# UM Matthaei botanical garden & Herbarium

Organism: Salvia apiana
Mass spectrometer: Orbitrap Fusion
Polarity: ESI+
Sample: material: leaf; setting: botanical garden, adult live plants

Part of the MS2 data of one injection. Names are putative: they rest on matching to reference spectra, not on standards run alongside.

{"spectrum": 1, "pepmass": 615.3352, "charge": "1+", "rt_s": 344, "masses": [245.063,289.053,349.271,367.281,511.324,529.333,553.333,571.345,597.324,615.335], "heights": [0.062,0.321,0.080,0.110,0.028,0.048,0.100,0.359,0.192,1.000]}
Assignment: Ion C29H52NaO12+, likely [M+Na]+ of C29H52O12; structure open.
Annotated peaks: 245.063 = C8H14NaO7+ | 289.053 = C9H14NaO9+ | 349.271 = C20H38NaO3+ | 367.281 = C20H40NaO4+ | 529.333 = C26H50NaO9+ (loss of C3H2O3) | 553.333 = C28H50NaO9+ (loss of CH2O3) | 571.345 = C28H52NaO10+ (loss of CO2) | 597.324 = C29H50NaO11+ (loss of H2O) | 615.335 = C29H52NaO12+ (precursor)

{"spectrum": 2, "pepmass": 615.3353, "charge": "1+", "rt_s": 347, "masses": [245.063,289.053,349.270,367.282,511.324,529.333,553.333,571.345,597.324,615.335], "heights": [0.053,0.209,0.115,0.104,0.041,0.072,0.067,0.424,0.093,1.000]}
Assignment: Ion C29H52NaO12+, likely [M+Na]+ of C29H52O12; structure open.
Annotated peaks: 245.063 = C8H14NaO7+ | 289.053 = C9H14NaO9+ | 349.270 = C20H38NaO3+ | 367.282 = C20H40NaO4+ | 511.324 = C26H48NaO8+ | 529.333 = C26H50NaO9+ (loss of C3H2O3) | 553.333 = C28H50NaO9+ (loss of CH2O3) | 571.345 = C28H52NaO10+ (loss of CO2) | 597.324 = C29H50NaO11+ (loss of H2O) | 615.335 = C29H52NaO12+ (precursor)

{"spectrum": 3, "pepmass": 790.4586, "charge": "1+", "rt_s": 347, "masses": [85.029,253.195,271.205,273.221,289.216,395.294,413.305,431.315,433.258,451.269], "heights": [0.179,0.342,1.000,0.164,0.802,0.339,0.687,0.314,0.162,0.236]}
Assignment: Ion C39H68NO15+, likely [M+NH4]+ of C39H64O15; structure open. Class: Steroids and steroid derivatives.
Annotated peaks: 85.029 = C4H5O2+ | 253.195 = C19H25+ | 271.205 = C19H27O+ | 273.221 = C19H29O+ | 289.216 = C19H29O2+ | 395.294 = C27H39O2+ | 413.305 = C27H41O3+ | 431.315 = C27H43O4+ | 433.258 = C25H37O6+ | 451.269 = C25H39O7+

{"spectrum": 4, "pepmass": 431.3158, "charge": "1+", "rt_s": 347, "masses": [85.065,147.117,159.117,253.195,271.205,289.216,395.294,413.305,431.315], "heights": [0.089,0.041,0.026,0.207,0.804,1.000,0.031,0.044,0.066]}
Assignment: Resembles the [M+H]+ spectrum of Chlorogenin (CC1CCC2(OC1)OC1CC3C4CC(O)C5CC(O)CCC5(C)C4CCC3(C)C1C2C, m/z 433.3312); the precursor differs by -H2. Formula C27H42O4, [M+H]+. Likely change: two fewer hydrogens (one more ring or double bond). Treat the relationship as a lead only. Possibly an in-source product of 3.
Annotated peaks: 159.117 = C12H15+ | 253.195 = C19H25+ | 271.205 = C19H27O+ | 289.216 = C19H29O2+ | 395.294 = C27H39O2+ (loss of 2 H2O) | 413.305 = C27H41O3+ (loss of H2O) | 431.315 = C27H43O4+ (precursor)

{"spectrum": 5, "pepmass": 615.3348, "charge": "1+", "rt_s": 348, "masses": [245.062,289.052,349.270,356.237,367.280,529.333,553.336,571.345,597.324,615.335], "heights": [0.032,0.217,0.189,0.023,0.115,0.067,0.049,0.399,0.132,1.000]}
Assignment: Ion C29H52NaO12+, likely [M+Na]+ of C29H52O12; structure open.
Annotated peaks: 245.062 = C8H14NaO7+ | 289.052 = C9H14NaO9+ | 349.270 = C20H38NaO3+ | 367.280 = C20H40NaO4+ | 529.333 = C26H50NaO9+ (loss of C3H2O3) | 553.336 = C28H50NaO9+ (loss of CH2O3) | 571.345 = C28H52NaO10+ (loss of CO2) | 597.324 = C29H50NaO11+ (loss of H2O) | 615.335 = C29H52NaO12+ (precursor)

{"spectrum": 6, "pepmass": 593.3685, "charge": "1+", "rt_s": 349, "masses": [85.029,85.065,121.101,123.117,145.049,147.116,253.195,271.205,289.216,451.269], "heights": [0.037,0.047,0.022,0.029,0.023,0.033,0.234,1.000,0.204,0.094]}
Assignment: Ion C33H53O9+, likely [M+H]+ of C33H52O9; structure open.
Annotated peaks: 85.065 = C5H9O+ | 253.195 = C19H25+ | 271.205 = C19H27O+ | 289.216 = C19H29O2+ | 451.269 = C25H39O7+

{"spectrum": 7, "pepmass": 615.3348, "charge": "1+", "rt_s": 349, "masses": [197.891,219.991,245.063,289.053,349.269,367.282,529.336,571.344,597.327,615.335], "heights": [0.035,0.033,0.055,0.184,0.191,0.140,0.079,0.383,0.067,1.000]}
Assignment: Ion C29H52NaO12+, likely [M+Na]+ of C29H52O12; structure open.
Annotated peaks: 245.063 = C8H14NaO7+ | 289.053 = C9H14NaO9+ | 367.282 = C20H40NaO4+ | 529.336 = C26H50NaO9+ (loss of C3H2O3) | 571.344 = C28H52NaO10+ (loss of CO2) | 597.327 = C29H50NaO11+ (loss of H2O) | 615.335 = C29H52NaO12+ (precursor)

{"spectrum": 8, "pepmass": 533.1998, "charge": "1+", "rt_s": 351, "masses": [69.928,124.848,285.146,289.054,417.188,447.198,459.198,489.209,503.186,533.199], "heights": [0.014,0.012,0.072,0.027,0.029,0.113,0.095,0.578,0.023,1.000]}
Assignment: Ion C25H34NaO11+, likely [M+Na]+ of C25H34O11; structure open.
Annotated peaks: 285.146 = C16H22NaO3+ | 289.054 = C9H14NaO9+ | 417.188 = C21H30NaO7+ | 447.198 = C22H32NaO8+ (loss of C3H2O3) | 459.198 = C23H32NaO8+ (loss of C2H2O3) | 489.209 = C24H34NaO9+ (loss of CO2) | 533.199 = C25H34NaO11+ (precursor)

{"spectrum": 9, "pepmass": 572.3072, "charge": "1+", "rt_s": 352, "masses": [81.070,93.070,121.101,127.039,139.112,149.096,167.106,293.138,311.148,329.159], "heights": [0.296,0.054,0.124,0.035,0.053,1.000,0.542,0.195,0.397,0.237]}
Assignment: Ion C28H46NO11+, likely [M+NH4]+ of C28H42O11; structure open. Class: Saccharolipids.
Annotated peaks: 81.070 = C6H9+ | 93.070 = C7H9+ | 121.101 = C9H13+ | 139.112 = C9H15O+ | 149.096 = C10H13O+ | 167.106 = C10H15O2+ | 293.138 = C16H21O5+ | 311.148 = C16H23O6+ | 329.159 = C16H25O7+
Possible structures for C28H42O11 [M+NH4]+ (probability): CC(C)(O)C1CC=C(C(=O)OCC2OC(OCCC=CCC3C(=O)CCC3CC(=O)O)C(O)C(O)C2O)CC1 (44%) | none of these (56%)

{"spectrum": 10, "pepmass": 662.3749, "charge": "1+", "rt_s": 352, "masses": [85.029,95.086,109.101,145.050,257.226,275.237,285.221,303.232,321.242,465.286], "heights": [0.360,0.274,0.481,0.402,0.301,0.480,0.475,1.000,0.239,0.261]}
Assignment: Ion C32H56NO13+, likely [M+NH4]+ of C32H52O13; structure open.
Annotated peaks: 85.029 = C4H5O2+ | 95.086 = C7H11+ | 109.101 = C8H13+ | 145.050 = C6H9O4+ | 257.226 = C19H29+ | 275.237 = C19H31O+ | 285.221 = C20H29O+ | 303.232 = C20H31O2+ | 321.242 = C20H33O3+ | 465.286 = C26H41O7+

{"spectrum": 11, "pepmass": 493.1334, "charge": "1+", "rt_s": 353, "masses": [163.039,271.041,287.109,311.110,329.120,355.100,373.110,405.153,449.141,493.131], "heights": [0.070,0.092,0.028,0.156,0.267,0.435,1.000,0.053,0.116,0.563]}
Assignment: Ion C21H26NaO12+, likely [M+Na]+ of C21H26O12; structure open.
Annotated peaks: 163.039 = C9H7O3+ | 271.041 = C9H12NaO8+ | 311.110 = C13H20NaO7+ | 329.120 = C13H22NaO8+ | 355.100 = C14H20NaO9+ | 373.110 = C14H22NaO10+ | 449.141 = C20H26NaO10+ (loss of CO2) | 493.131 = C21H26NaO12+ (precursor)
Possible structures for C21H26O12 [M+Na]+ (probability): CC(=CCOC(=O)c1ccccc1O)COC1OC(COC(=O)CC(=O)O)C(O)C(O)C1O (in silico) (10%) | none of these (90%)

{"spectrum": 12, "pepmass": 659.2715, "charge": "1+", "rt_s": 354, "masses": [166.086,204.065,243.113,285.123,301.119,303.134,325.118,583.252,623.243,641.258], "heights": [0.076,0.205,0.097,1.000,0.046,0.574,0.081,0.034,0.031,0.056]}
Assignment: Ion C35H39N4O9+, likely [M+H]+ of C35H38N4O9; structure open.
Annotated peaks: 166.086 = C9H12NO2+ | 204.065 = C11H10NO3+ | 243.113 = C14H15N2O2+ | 285.123 = C16H17N2O3+ | 301.119 = C16H17N2O4+ | 303.134 = C16H19N2O4+ | 325.118 = C18H17N2O4+ | 641.258 = C35H37N4O8+ (loss of H2O)
Possible structures for C35H38N4O9 [M+H]+ (probability): COC(=O)C1C(=O)c2c([nH]c(Cc3[nH]c(C=O)c(C)c3CCO)c2C)C1c1[nH]c(C=C2NC(=O)C(C3CO3)=C2C)c(C)c1CCC(=O)O (in silico) (20%) | none of these (80%)

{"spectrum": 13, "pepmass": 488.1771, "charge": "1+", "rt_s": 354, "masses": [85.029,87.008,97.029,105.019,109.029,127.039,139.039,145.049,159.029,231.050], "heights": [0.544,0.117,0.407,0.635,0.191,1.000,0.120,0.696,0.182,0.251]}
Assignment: Ion C21H30NO12+, likely [M+NH4]+ of C21H26O12; structure open.
Annotated peaks: 85.029 = C4H5O2+ | 87.008 = C3H3O3+ | 97.029 = C5H5O2+ | 105.019 = C3H5O4+ | 109.029 = C6H5O2+ | 127.039 = C6H7O3+ | 139.039 = C7H7O3+ | 145.049 = C6H9O4+ | 159.029 = C6H7O5+ | 231.050 = C9H11O7+

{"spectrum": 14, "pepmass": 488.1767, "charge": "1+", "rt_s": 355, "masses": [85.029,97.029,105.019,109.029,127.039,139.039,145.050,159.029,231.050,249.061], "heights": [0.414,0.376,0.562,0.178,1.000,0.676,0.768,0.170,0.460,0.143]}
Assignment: Ion C21H30NO12+, likely [M+NH4]+ of C21H26O12; structure open.
Annotated peaks: 85.029 = C4H5O2+ | 97.029 = C5H5O2+ | 105.019 = C3H5O4+ | 109.029 = C6H5O2+ | 127.039 = C6H7O3+ | 139.039 = C7H7O3+ | 145.050 = C6H9O4+ | 159.029 = C6H7O5+ | 231.050 = C9H11O7+ | 249.061 = C9H13O8+

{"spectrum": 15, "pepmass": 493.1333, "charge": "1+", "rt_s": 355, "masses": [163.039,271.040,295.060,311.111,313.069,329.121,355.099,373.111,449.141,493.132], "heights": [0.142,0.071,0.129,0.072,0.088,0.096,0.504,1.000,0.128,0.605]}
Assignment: Ion C21H26NaO12+, likely [M+Na]+ of C21H26O12; structure open.
Annotated peaks: 163.039 = C9H7O3+ | 311.111 = C13H20NaO7+ | 313.069 = C15H14NaO6+ | 329.121 = C13H22NaO8+ | 355.099 = C14H20NaO9+ | 373.111 = C14H22NaO10+ | 449.141 = C20H26NaO10+ (loss of CO2) | 493.132 = C21H26NaO12+ (precursor)
Possible structures for C21H26O12 [M+Na]+ (probability): CC(=CCOC(=O)c1ccccc1O)COC1OC(COC(=O)CC(=O)O)C(O)C(O)C1O (in silico) (10%) | none of these (90%)

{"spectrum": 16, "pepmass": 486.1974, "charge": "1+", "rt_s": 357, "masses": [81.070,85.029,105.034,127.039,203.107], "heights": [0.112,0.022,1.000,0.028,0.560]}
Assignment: Ion C22H32NO11+, likely [M+NH4]+ of C22H28O11; structure open.
Annotated peaks: 81.070 = C6H9+ | 105.034 = C7H5O+ | 203.107 = C13H15O2+

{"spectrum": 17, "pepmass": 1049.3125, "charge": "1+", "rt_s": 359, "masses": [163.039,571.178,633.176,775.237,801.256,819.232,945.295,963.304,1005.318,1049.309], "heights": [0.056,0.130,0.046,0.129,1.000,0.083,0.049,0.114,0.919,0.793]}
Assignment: No confident match or formula.

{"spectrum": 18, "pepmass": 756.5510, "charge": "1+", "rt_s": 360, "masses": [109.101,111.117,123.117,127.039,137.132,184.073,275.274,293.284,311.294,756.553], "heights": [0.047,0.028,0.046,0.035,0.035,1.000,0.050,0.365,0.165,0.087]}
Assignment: Level 3: PC 34:3 | C42H78NO8P | [M+H]+.
Annotated peaks: 109.101 = C8H13+ | 123.117 = C9H15+ | 184.073 = C5H15NO4P+ | 275.274 = C20H35+ | 293.284 = C20H37O+ | 311.294 = C20H39O2+ | 756.553 = C42H79NO8P+ (precursor)

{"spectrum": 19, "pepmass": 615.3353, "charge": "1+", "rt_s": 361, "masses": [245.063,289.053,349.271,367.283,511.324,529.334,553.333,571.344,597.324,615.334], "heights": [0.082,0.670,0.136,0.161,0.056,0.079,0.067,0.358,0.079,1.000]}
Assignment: Ion C29H52NaO12+, likely [M+Na]+ of C29H52O12; structure open.
Annotated peaks: 245.063 = C8H14NaO7+ | 289.053 = C9H14NaO9+ | 349.271 = C20H38NaO3+ | 529.334 = C26H50NaO9+ (loss of C3H2O3) | 553.333 = C28H50NaO9+ (loss of CH2O3) | 571.344 = C28H52NaO10+ (loss of CO2) | 597.324 = C29H50NaO11+ (loss of H2O) | 615.334 = C29H52NaO12+ (precursor)

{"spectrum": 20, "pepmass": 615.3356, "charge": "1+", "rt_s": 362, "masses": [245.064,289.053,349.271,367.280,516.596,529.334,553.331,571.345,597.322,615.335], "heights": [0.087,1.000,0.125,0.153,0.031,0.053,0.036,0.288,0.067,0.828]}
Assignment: Ion C29H52NaO12+, likely [M+Na]+ of C29H52O12; structure open.
Annotated peaks: 245.064 = C8H14NaO7+ | 289.053 = C9H14NaO9+ | 349.271 = C20H38NaO3+ | 529.334 = C26H50NaO9+ (loss of C3H2O3) | 571.345 = C28H52NaO10+ (loss of CO2) | 597.322 = C29H50NaO11+ (loss of H2O) | 615.335 = C29H52NaO12+ (precursor)

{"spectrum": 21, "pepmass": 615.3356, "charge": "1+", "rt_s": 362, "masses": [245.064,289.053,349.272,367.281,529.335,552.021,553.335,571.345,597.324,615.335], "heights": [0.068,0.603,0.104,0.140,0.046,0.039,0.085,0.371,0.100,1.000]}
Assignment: Ion C29H52NaO12+, likely [M+Na]+ of C29H52O12; structure open.
Annotated peaks: 245.064 = C8H14NaO7+ | 289.053 = C9H14NaO9+ | 349.272 = C20H38NaO3+ | 367.281 = C20H40NaO4+ | 529.335 = C26H50NaO9+ (loss of C3H2O3) | 553.335 = C28H50NaO9+ (loss of CH2O3) | 571.345 = C28H52NaO10+ (loss of CO2) | 597.324 = C29H50NaO11+ (loss of H2O) | 615.335 = C29H52NaO12+ (precursor)

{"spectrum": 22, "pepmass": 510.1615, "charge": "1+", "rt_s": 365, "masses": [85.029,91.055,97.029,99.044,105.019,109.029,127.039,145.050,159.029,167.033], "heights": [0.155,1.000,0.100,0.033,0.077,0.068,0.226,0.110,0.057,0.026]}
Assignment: Ion C23H28NO12+, likely [M+NH4]+ of C23H24O12; structure open.
Annotated peaks: 85.029 = C4H5O2+ | 91.055 = C7H7+ | 97.029 = C5H5O2+ | 105.019 = C3H5O4+ | 109.029 = C6H5O2+ | 127.039 = C6H7O3+ | 145.050 = C6H9O4+ | 159.029 = C6H7O5+

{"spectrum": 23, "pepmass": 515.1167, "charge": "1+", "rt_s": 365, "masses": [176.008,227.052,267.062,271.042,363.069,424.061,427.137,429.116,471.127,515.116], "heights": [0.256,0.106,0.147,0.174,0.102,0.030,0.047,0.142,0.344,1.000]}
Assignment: Ion C23H24NaO12+, likely [M+Na]+ of C23H24O12; structure open.
Annotated peaks: 176.008 = C7H5NaO4+• | 227.052 = C8H12NaO6+ | 267.062 = C14H12NaO4+ | 271.042 = C9H12NaO8+ | 363.069 = C15H16NaO9+ | 429.116 = C20H22NaO9+ (loss of C3H2O3) | 471.127 = C22H24NaO10+ (loss of CO2) | 515.116 = C23H24NaO12+ (precursor)

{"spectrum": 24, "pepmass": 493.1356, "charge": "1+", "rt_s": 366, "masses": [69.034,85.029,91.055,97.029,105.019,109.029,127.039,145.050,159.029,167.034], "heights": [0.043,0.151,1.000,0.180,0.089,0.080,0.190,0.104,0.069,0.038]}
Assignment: Composition C23H25O12+; not identified further.
Annotated peaks: 69.034 = C4H5O+ | 85.029 = C4H5O2+ | 91.055 = C7H7+ | 97.029 = C5H5O2+ | 105.019 = C3H5O4+ | 109.029 = C6H5O2+ | 127.039 = C6H7O3+ | 145.050 = C6H9O4+ | 159.029 = C6H7O5+

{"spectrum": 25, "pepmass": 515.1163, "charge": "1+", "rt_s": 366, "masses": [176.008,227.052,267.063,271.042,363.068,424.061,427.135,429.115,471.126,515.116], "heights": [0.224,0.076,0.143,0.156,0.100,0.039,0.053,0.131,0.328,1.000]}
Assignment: Ion C23H24NaO12+, likely [M+Na]+ of C23H24O12; structure open.
Annotated peaks: 176.008 = C7H5NaO4+• | 227.052 = C8H12NaO6+ | 267.063 = C14H12NaO4+ | 271.042 = C9H12NaO8+ | 363.068 = C15H16NaO9+ | 424.061 = C16H17NaO12+• | 427.135 = C21H24NaO8+ (loss of C2O4) | 429.115 = C20H22NaO9+ (loss of C3H2O3) | 471.126 = C22H24NaO10+ (loss of CO2) | 515.116 = C23H24NaO12+ (precursor)

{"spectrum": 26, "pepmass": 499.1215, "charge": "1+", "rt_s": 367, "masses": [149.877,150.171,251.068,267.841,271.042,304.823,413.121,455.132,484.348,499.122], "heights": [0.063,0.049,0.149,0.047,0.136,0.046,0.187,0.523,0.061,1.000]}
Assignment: Ion C23H24NaO11+, likely [M+Na]+ of C23H24O11; structure open.
Annotated peaks: 251.068 = C14H12NaO3+ | 271.042 = C9H12NaO8+ | 413.121 = C20H22NaO8+ (loss of C3H2O3) | 455.132 = C22H24NaO9+ (loss of CO2) | 499.122 = C23H24NaO11+ (precursor)
Possible structures for C23H24O11 [M+Na]+ (probability): O=C(O)CC(=O)OCC1OC(Oc2ccccc2COC(=O)c2ccccc2)C(O)C(O)C1O (in silico) (20%) | none of these (80%)

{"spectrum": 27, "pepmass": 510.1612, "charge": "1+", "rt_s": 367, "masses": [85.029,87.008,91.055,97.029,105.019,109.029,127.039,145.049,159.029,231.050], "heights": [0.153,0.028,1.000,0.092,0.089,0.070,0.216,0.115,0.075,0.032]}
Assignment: Ion C23H28NO12+, likely [M+NH4]+ of C23H24O12; structure open.
Annotated peaks: 85.029 = C4H5O2+ | 91.055 = C7H7+ | 97.029 = C5H5O2+ | 105.019 = C3H5O4+ | 109.029 = C6H5O2+ | 127.039 = C6H7O3+ | 145.049 = C6H9O4+ | 159.029 = C6H7O5+

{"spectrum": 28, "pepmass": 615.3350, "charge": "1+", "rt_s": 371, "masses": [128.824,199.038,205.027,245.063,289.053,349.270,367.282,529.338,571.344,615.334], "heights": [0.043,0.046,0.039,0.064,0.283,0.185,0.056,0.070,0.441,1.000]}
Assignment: Ion C29H52NaO12+, likely [M+Na]+ of C29H52O12; structure open.
Annotated peaks: 199.038 = C12H7O3+ | 245.063 = C8H14NaO7+ | 289.053 = C9H14NaO9+ | 349.270 = C20H38NaO3+ | 367.282 = C20H40NaO4+ | 529.338 = C28H49O9+ (loss of CH3NaO3) | 571.344 = C28H52NaO10+ (loss of CO2) | 615.334 = C29H52NaO12+ (precursor)

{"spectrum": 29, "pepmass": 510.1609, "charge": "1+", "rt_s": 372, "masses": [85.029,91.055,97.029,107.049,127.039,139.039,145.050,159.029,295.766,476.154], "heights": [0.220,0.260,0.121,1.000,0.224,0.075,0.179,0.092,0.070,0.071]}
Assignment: Ion C23H28NO12+, likely [M+NH4]+ of C23H24O12; structure open.
Annotated peaks: 85.029 = C4H5O2+ | 91.055 = C7H7+ | 97.029 = C5H5O2+ | 107.049 = C7H7O+ | 127.039 = C6H7O3+ | 139.039 = C7H7O3+ | 145.050 = C6H9O4+ | 159.029 = C6H7O5+
Possible structures for C23H24O12 [M+NH4]+ (probability): O=C(O)CC(=O)OCC1OC(Oc2ccccc2COC(=O)c2ccccc2O)C(O)C(O)C1O (in silico) (11%) | none of these (89%)

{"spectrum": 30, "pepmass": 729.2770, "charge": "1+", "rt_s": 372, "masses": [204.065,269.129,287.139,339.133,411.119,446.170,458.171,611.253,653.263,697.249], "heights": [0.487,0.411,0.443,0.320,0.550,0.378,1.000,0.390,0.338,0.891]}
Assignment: Putatively Sao-PxB (C38H40N4O11, [M+H]+): C=CC1=C(C)C(=Cc2[nH]c(C3c4[nH]c(Cc5[nH]c(C=O)c(C)c5CCOC(=O)CC(=O)O)c(C)c4C(=O)C3C(=O)OC)c(CCC(=O)O)c2C)NC1=O.
Annotated peaks: 204.065 = C11H10NO3+ | 269.129 = C16H17N2O2+ | 287.139 = C16H19N2O3+ (*c1[nH]c(C=C2NC(=O)C(C=C)=C2C)c(C)c1CCC(=O)O) | 339.133 = C19H19N2O4+ | 411.119 = C21H19N2O7+ | 446.170 = C25H24N3O5+ | 458.171 = C26H24N3O5+ | 611.253 = C34H35N4O7+ | 653.263 = C36H37N4O8+ (loss of C2H4O3) | 697.249 = C37H37N4O10+ (loss of CH4O)

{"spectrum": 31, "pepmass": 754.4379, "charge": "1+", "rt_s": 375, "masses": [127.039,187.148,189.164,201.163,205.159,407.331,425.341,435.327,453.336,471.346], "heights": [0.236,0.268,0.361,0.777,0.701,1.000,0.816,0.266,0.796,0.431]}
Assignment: Ion C39H64NO13+, likely [M+NH4]+ of C39H60O13; structure open.
Annotated peaks: 127.039 = C6H7O3+ | 187.148 = C14H19+ | 189.164 = C14H21+ | 201.163 = C15H21+ | 205.159 = C14H21O+ | 407.331 = C29H43O+ | 425.341 = C29H45O2+ | 435.327 = C30H43O2+ | 453.336 = C30H45O3+ | 471.346 = C30H47O4+

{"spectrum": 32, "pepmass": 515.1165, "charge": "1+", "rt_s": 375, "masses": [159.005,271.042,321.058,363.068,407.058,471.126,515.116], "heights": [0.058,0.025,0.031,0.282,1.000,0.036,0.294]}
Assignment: Ion C23H24NaO12+, likely [M+Na]+ of C23H24O12; structure open.
Annotated peaks: 159.005 = C7H4NaO3+ | 363.068 = C15H16NaO9+ | 407.058 = C16H16NaO11+ | 515.116 = C23H24NaO12+ (precursor)

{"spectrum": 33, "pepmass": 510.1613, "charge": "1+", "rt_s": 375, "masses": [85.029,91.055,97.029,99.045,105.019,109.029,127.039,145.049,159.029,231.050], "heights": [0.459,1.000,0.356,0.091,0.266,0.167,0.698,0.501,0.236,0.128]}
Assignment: Ion C23H28NO12+, likely [M+NH4]+ of C23H24O12; structure open.
Annotated peaks: 85.029 = C4H5O2+ | 91.055 = C7H7+ | 97.029 = C5H5O2+ | 99.045 = C5H7O2+ | 105.019 = C3H5O4+ | 109.029 = C6H5O2+ | 127.039 = C6H7O3+ | 145.049 = C6H9O4+ | 159.029 = C6H7O5+ | 231.050 = C9H11O7+

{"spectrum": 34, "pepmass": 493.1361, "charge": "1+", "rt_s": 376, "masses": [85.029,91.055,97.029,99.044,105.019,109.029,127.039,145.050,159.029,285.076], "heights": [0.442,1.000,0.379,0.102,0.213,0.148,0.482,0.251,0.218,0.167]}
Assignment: Composition C23H25O12+; not identified further.
Annotated peaks: 85.029 = C4H5O2+ | 91.055 = C7H7+ | 97.029 = C5H5O2+ | 99.044 = C5H7O2+ | 105.019 = C3H5O4+ | 109.029 = C6H5O2+ | 127.039 = C6H7O3+ | 145.050 = C6H9O4+ | 159.029 = C6H7O5+ | 285.076 = C16H13O5+

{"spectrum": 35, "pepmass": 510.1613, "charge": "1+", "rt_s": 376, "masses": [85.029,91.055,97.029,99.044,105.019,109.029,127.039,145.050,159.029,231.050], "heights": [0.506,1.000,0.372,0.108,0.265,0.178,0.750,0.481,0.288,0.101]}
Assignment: Ion C23H28NO12+, likely [M+NH4]+ of C23H24O12; structure open.
Annotated peaks: 85.029 = C4H5O2+ | 91.055 = C7H7+ | 97.029 = C5H5O2+ | 99.044 = C5H7O2+ | 105.019 = C3H5O4+ | 109.029 = C6H5O2+ | 127.039 = C6H7O3+ | 145.050 = C6H9O4+ | 159.029 = C6H7O5+ | 231.050 = C9H11O7+

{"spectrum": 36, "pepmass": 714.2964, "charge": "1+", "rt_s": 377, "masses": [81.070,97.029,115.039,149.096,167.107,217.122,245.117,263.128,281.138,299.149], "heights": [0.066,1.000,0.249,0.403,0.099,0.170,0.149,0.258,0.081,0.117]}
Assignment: Ion C33H48NO16+, likely [M+NH4]+ of C33H44O16; structure open.
Annotated peaks: 81.070 = C6H9+ | 97.029 = C5H5O2+ | 115.039 = C5H7O3+ | 149.096 = C10H13O+ | 167.107 = C10H15O2+ | 217.122 = C14H17O2+ | 245.117 = C15H17O3+ | 263.128 = C15H19O4+ | 281.138 = C15H21O5+ | 299.149 = C15H23O6+

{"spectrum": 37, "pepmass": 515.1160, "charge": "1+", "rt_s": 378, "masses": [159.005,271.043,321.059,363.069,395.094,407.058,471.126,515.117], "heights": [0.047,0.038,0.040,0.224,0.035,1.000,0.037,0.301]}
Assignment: Ion C23H24NaO12+, likely [M+Na]+ of C23H24O12; structure open.
Annotated peaks: 159.005 = C7H4NaO3+ | 321.059 = C13H14NaO8+ | 363.069 = C15H16NaO9+ | 407.058 = C16H16NaO11+ | 515.117 = C23H24NaO12+ (precursor)

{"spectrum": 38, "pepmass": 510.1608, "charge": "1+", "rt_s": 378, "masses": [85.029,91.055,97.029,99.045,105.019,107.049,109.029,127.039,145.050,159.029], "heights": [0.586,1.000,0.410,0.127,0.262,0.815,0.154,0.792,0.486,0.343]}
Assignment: Ion C23H28NO12+, likely [M+NH4]+ of C23H24O12; structure open.
Annotated peaks: 85.029 = C4H5O2+ | 91.055 = C7H7+ | 97.029 = C5H5O2+ | 99.045 = C5H7O2+ | 105.019 = C3H5O4+ | 107.049 = C7H7O+ | 109.029 = C6H5O2+ | 127.039 = C6H7O3+ | 145.050 = C6H9O4+ | 159.029 = C6H7O5+
Possible structures for C23H24O12 [M+NH4]+ (probability): O=C(O)CC(=O)OCC1OC(Oc2ccccc2COC(=O)c2ccccc2O)C(O)C(O)C1O (in silico) (11%) | none of these (89%)
